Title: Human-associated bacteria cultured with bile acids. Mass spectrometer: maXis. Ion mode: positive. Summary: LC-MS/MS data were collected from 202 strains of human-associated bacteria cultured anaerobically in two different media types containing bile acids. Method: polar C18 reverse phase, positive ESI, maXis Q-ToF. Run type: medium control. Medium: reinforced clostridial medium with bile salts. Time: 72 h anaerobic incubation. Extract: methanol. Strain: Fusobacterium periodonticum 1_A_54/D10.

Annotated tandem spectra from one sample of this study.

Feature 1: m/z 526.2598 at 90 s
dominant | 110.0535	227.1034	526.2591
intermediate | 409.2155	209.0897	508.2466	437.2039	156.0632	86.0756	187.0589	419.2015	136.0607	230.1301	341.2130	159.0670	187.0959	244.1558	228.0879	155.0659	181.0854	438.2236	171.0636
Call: Best formula C26H32FN7O4 as [M+H]+; not identified further.
Fragment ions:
526.2591 = C26H33FN7O4+ precursor
508.2466 = C26H31FN7O3+
437.2039 = C23H27N5O4+•
209.0897 = C8H11N5O2+•
136.0607 = C4H10NO4+
110.0535 = C7H7F+•

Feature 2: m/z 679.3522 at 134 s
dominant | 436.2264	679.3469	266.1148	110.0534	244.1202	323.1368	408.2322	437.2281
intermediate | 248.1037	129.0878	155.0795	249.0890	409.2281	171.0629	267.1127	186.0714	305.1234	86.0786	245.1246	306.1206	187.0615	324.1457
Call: Ion C38H44FN8O3+; neutral C38H43FN8O3, RDBE 21; structure open.
Fragment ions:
679.3469 = C38H44FN8O3+ precursor
305.1234 = C12H15N7O3+•
248.1037 = C12H14N3O3+
186.0714 = C12H9FN+
110.0534 = C7H7F+•

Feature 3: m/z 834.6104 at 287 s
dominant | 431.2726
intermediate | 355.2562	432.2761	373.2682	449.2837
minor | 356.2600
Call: Tentative composition C48H84NO10+.
Fragment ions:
449.2837 = C33H37O+
431.2726 = C33H35+
